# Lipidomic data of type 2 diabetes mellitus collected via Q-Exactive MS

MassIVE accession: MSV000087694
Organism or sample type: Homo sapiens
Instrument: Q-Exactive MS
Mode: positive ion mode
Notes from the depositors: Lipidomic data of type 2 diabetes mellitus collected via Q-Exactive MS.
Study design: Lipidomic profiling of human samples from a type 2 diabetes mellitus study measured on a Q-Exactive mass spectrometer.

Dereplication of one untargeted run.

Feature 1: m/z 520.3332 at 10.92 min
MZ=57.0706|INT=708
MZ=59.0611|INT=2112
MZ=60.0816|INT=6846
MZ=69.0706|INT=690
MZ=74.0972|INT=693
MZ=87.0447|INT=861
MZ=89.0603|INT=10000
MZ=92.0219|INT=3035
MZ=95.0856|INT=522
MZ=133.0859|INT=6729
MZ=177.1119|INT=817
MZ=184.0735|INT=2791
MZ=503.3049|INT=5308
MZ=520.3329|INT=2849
Ion formula C22H50NO12+; adduct and structure open. Likely class: Organooxygen compounds.
Peak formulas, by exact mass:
  520.3329 C22H50NO12+ (precursor)
  184.0735 C9H12O4+•
  177.1119 C8H17O4+
  133.0859 C6H13O3+
  95.0856 C7H11+
  89.0603 C4H9O2+
  87.0447 C4H7O2+
  69.0706 C5H9+
  57.0706 C4H9+

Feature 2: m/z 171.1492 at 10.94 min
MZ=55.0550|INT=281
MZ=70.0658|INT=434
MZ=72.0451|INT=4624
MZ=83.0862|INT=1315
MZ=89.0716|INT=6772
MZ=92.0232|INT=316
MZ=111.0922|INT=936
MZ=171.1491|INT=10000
C9H19N2O+; most likely C9H18N2O as [M+H]+. No structure assigned.
Chance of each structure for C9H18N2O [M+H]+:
  3-Cyclohexyl-1,1-dimethylurea, CN(C)C(=O)NC1CCCCC1, p=28%
  other, p=72%
Peak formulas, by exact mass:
  171.1491 C9H19N2O+ (precursor)
  111.0922 C6H11N2+
  89.0716 C3H9N2O+
  83.0862 C6H11+
  72.0451 C3H6NO+
  70.0658 C4H8N+
  55.0550 C4H7+

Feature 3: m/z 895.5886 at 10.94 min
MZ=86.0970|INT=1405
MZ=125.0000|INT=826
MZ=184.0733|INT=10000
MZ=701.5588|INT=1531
Not annotated.

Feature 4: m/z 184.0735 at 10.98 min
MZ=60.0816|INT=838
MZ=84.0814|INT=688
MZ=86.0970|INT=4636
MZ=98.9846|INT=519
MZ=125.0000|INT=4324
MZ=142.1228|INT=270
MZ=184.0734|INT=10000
Ion formula C5H15NO4P+; adduct and structure open.
Peak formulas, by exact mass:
  184.0734 C5H15NO4P+ (precursor)
  125.0000 C2H6O4P+
  98.9846 H4O4P+
  86.0970 C5H12N+
  84.0814 C5H10N+
  60.0816 C3H10N+

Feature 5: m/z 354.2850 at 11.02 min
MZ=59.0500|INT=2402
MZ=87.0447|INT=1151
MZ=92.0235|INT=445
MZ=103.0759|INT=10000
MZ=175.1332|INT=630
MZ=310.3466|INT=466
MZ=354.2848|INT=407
C17H40NO6+; most likely C17H36O6 as [M+NH4]+. No structure assigned. Likely class: Organooxygen compounds.
Chance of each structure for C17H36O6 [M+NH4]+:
  CCCCOCCOCCOCOCCOCCOCCCC, p=42%
  other, p=58%
Peak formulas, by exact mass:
  354.2848 C17H40NO6+ (precursor)
  175.1332 C9H19O3+
  103.0759 C5H11O2+
  87.0447 C4H7O2+
  59.0500 C3H7O+

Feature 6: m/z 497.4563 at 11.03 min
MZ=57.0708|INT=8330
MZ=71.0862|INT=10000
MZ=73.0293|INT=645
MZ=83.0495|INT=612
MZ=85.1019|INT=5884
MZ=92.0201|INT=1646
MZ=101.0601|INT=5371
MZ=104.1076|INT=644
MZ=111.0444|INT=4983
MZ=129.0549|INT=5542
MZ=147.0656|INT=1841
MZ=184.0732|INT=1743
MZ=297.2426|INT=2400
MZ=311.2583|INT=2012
Ion formula C31H61O4+; adduct and structure open. Likely class: Fatty Acyls.
Peak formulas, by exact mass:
  311.2583 C19H35O3+
  147.0656 C6H11O4+
  129.0549 C6H9O3+
  111.0444 C6H7O2+
  101.0601 C5H9O2+
  85.1019 C6H13+
  83.0495 C5H7O+
  73.0293 C3H5O2+
  71.0862 C5H11+
  57.0708 C4H9+

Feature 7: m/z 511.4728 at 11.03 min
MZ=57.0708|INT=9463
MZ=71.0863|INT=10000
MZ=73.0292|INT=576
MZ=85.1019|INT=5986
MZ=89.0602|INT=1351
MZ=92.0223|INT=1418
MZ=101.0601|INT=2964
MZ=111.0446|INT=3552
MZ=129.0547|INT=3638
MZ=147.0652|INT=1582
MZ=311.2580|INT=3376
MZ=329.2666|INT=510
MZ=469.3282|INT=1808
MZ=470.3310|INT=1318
Ion formula C32H63O4+; adduct and structure open. Likely class: Fatty Acyls.
Peak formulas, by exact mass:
  147.0652 C6H11O4+
  129.0547 C6H9O3+
  111.0446 C6H7O2+
  101.0601 C5H9O2+
  85.1019 C6H13+
  73.0292 C3H5O2+
  71.0863 C5H11+
  57.0708 C4H9+

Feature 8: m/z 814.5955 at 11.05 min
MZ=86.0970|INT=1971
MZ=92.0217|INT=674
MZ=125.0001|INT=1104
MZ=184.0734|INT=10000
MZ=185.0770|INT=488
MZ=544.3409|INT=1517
Unknown.

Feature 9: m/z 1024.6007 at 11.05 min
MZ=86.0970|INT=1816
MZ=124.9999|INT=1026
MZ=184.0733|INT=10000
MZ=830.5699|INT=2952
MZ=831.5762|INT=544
No annotation.

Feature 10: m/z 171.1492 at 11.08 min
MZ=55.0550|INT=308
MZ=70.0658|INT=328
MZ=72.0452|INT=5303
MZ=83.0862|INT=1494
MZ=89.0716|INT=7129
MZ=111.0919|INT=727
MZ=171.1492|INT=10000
C9H19N2O+; most likely C9H18N2O as [M+H]+. No structure assigned.
Chance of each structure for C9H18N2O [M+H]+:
  3-Cyclohexyl-1,1-dimethylurea, CN(C)C(=O)NC1CCCCC1, p=28%
  other, p=72%
Peak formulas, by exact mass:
  171.1492 C9H19N2O+ (precursor)
  111.0919 C6H11N2+
  89.0716 C3H9N2O+
  83.0862 C6H11+
  72.0452 C3H6NO+
  70.0658 C4H8N+
  55.0550 C4H7+

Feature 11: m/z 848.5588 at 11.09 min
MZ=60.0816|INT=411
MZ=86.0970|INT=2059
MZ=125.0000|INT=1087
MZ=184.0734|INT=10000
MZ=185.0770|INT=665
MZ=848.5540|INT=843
Unknown.

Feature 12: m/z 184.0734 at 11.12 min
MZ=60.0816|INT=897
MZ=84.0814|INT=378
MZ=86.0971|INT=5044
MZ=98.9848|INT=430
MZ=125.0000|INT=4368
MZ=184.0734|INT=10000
Ion formula C5H15NO4P+; adduct and structure open.
Peak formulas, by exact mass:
  184.0734 C5H15NO4P+ (precursor)
  125.0000 C2H6O4P+
  98.9848 H4O4P+
  86.0971 C5H12N+
  84.0814 C5H10N+
  60.0816 C3H10N+

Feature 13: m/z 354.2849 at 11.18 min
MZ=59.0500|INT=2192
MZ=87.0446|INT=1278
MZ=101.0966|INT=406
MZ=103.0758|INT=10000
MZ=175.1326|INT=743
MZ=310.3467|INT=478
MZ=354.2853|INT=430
C17H40NO6+; most likely C17H36O6 as [M+NH4]+. No structure assigned. Likely class: Organooxygen compounds.
Chance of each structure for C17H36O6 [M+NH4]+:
  CCCCOCCOCCOCOCCOCCOCCCC, p=42%
  other, p=58%
Peak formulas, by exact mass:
  354.2853 C17H40NO6+ (precursor)
  175.1326 C9H19O3+
  103.0758 C5H11O2+
  101.0966 C6H13O+
  87.0446 C4H7O2+
  59.0500 C3H7O+

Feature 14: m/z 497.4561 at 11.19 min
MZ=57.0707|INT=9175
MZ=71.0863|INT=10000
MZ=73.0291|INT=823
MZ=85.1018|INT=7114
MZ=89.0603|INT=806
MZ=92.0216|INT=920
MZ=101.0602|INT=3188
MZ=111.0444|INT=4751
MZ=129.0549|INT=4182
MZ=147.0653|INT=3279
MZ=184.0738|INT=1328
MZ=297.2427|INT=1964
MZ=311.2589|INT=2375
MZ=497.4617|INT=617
Ion formula C31H61O4+; adduct and structure open. Likely class: Fatty Acyls.
Peak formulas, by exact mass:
  497.4617 C31H61O4+ (precursor)
  311.2589 C19H35O3+
  297.2427 C18H33O3+
  147.0653 C6H11O4+
  129.0549 C6H9O3+
  111.0444 C6H7O2+
  101.0602 C5H9O2+
  85.1018 C6H13+
  73.0291 C3H5O2+
  71.0863 C5H11+
  57.0707 C4H9+

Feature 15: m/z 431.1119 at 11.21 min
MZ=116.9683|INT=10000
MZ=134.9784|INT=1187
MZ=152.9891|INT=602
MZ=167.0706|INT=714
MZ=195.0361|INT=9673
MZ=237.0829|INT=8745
Unknown.

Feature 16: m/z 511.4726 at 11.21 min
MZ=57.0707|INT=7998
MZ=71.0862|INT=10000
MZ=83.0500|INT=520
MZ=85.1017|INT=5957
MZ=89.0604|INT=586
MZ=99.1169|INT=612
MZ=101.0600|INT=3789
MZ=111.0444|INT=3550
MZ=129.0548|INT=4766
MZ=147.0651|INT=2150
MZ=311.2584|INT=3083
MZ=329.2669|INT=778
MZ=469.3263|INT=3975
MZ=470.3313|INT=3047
Ion formula C32H63O4+; adduct and structure open.
Peak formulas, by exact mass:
  311.2584 C19H35O3+
  147.0651 C6H11O4+
  129.0548 C6H9O3+
  111.0444 C6H7O2+
  101.0600 C5H9O2+
  99.1169 C7H15+
  85.1017 C6H13+
  83.0500 C5H7O+
  71.0862 C5H11+
  57.0707 C4H9+

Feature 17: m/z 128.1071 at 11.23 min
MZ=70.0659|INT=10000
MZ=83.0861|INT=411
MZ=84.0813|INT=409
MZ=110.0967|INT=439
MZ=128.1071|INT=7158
Ion formula C7H14NO+; adduct and structure open.
Peak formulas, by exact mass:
  128.1071 C7H14NO+ (precursor)
  110.0967 C7H12N+
  84.0813 C5H10N+
  83.0861 C6H11+
  70.0659 C4H8N+

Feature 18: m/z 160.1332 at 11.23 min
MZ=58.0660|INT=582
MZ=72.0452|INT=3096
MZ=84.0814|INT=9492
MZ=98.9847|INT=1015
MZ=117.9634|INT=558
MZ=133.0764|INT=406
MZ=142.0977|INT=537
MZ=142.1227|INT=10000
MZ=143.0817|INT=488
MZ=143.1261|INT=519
Ion formula C8H18NO2+; adduct and structure open.
Peak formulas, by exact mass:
  142.1227 C8H16NO+
  84.0814 C5H10N+
  72.0452 C3H6NO+
  58.0660 C3H8N+

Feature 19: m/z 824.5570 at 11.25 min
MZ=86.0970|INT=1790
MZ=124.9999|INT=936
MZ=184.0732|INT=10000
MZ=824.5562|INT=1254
No annotation.

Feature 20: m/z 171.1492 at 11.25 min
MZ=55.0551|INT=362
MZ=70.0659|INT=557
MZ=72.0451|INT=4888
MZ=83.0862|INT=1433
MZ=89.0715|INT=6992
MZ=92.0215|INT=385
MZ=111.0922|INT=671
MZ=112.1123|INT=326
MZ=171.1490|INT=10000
C9H19N2O+; most likely C9H18N2O as [M+H]+. No structure assigned.
Chance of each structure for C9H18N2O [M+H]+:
  3-Cyclohexyl-1,1-dimethylurea, CN(C)C(=O)NC1CCCCC1, p=28%
  other, p=72%
Peak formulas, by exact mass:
  171.1490 C9H19N2O+ (precursor)
  112.1123 C7H14N+
  111.0922 C6H11N2+
  89.0715 C3H9N2O+
  83.0862 C6H11+
  72.0451 C3H6NO+
  70.0659 C4H8N+
  55.0551 C4H7+

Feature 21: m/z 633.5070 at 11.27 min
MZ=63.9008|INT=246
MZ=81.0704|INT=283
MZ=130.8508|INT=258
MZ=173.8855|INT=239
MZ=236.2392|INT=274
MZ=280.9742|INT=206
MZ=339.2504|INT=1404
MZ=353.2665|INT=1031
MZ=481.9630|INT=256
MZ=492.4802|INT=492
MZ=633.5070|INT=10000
No annotation.

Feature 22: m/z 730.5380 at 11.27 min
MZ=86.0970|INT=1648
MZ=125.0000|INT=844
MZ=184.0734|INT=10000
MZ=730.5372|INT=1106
PC 32:2, C40H76NO8P, [M+H]+; phosphatidylcholine by its class-specific fragments.
Peak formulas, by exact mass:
  730.5372 C40H77NO8P+ (precursor)
  184.0734 C5H15NO4P+
  125.0000 C2H6O4P+
  86.0970 C5H12N+

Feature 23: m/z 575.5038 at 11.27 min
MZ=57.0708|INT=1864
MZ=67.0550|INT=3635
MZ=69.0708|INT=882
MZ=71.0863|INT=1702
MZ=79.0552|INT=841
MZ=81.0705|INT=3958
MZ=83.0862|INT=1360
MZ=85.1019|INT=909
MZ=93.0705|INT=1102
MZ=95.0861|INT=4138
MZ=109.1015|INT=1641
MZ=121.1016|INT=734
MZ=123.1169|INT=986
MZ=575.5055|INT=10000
C37H67O4+; most likely C37H68O5 as [M+H-H2O]+. No structure assigned. Likely class: Glycerolipids.
Peak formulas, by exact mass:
  575.5055 C37H67O4+ (precursor)
  123.1169 C9H15+
  121.1016 C9H13+
  109.1015 C8H13+
  95.0861 C7H11+
  93.0705 C7H9+
  85.1019 C6H13+
  83.0862 C6H11+
  81.0705 C6H9+
  79.0552 C6H7+
  71.0863 C5H11+
  69.0708 C5H9+
  67.0550 C5H7+
  57.0708 C4H9+

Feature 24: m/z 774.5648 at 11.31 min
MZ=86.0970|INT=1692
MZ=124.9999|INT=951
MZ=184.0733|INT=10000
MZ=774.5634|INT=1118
Ion formula C42H81NO9P+; adduct and structure open. Likely class: Glycerophospholipids.
Peak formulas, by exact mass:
  774.5634 C42H81NO9P+ (precursor)
  184.0733 C5H15NO4P+
  124.9999 C2H6O4P+
  86.0970 C5H12N+

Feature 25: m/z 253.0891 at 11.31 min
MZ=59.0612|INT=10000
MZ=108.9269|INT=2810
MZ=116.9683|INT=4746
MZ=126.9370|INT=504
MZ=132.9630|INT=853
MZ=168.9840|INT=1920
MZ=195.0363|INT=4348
Unknown.

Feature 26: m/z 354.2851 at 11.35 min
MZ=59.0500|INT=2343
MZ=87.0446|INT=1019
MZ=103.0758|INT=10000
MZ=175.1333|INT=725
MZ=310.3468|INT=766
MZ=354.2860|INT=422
C17H40NO6+; most likely C17H36O6 as [M+NH4]+. No structure assigned. Likely class: Organooxygen compounds.
Chance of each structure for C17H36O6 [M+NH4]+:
  CCCCOCCOCCOCOCCOCCOCCCC, p=42%
  other, p=58%
Peak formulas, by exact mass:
  354.2860 C17H40NO6+ (precursor)
  175.1333 C9H19O3+
  103.0758 C5H11O2+
  87.0446 C4H7O2+
  59.0500 C3H7O+

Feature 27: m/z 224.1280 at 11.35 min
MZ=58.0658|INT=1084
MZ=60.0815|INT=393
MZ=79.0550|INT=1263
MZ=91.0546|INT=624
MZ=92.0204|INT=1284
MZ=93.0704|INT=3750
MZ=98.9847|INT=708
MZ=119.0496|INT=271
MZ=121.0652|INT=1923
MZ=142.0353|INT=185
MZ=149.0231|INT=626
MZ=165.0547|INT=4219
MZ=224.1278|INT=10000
Ion formula C12H18NO3+; adduct and structure open.
Chance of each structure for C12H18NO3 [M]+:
  tyrosine betaine, C[N+](C)(C)C(Cc1ccc(O)cc1)C(=O)O, p=10%
  C[N+](C)(C)CC(OC(=O)O)c1ccccc1 (in silico), p=5%
  other, p=85%
Peak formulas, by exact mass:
  224.1278 C12H18NO3+ (precursor)
  165.0547 C9H9O3+
  121.0652 C8H9O+
  119.0496 C8H7O+
  93.0704 C7H9+
  91.0546 C7H7+
  79.0550 C6H7+
  60.0815 C3H10N+
  58.0658 C3H8N+

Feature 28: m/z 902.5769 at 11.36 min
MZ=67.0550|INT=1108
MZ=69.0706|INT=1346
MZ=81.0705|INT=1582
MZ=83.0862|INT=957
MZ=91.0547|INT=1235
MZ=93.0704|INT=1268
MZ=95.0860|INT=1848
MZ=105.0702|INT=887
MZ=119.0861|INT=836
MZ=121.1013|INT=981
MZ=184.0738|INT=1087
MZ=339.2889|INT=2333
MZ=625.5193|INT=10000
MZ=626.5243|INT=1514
Fragments are those of a phosphatidylinositol. Mass fits PI 38:5, C47H81O13P, as [M+NH4]+.
Peak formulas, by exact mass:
  625.5193 C34H74O7P+
  121.1013 C9H13+
  119.0861 C9H11+
  105.0702 C8H9+
  95.0860 C7H11+
  93.0704 C7H9+
  91.0547 C7H7+
  83.0862 C6H11+
  81.0705 C6H9+
  69.0706 C5H9+
  67.0550 C5H7+

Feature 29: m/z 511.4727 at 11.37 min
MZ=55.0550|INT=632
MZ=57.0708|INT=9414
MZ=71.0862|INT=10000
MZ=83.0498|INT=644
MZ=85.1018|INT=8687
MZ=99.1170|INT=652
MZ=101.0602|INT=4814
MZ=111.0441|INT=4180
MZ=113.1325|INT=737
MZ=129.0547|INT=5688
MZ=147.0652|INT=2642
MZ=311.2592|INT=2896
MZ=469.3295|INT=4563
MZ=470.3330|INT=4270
Ion formula C32H63O4+; adduct and structure open.
Peak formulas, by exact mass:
  311.2592 C19H35O3+
  147.0652 C6H11O4+
  129.0547 C6H9O3+
  113.1325 C8H17+
  111.0441 C6H7O2+
  101.0602 C5H9O2+
  99.1170 C7H15+
  85.1018 C6H13+
  83.0498 C5H7O+
  71.0862 C5H11+
  57.0708 C4H9+
  55.0550 C4H7+

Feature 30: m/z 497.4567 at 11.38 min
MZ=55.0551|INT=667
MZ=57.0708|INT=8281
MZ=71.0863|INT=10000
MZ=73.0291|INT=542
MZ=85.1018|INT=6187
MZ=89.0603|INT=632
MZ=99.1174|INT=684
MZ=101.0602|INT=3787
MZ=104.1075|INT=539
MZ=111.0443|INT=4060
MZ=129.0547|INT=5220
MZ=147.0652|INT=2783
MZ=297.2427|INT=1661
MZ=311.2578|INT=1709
Ion formula C31H61O4+; adduct and structure open. Likely class: Fatty Acyls.
Peak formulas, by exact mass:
  297.2427 C18H33O3+
  147.0652 C6H11O4+
  129.0547 C6H9O3+
  111.0443 C6H7O2+
  101.0602 C5H9O2+
  99.1174 C7H15+
  85.1018 C6H13+
  73.0291 C3H5O2+
  71.0863 C5H11+
  57.0708 C4H9+
  55.0551 C4H7+
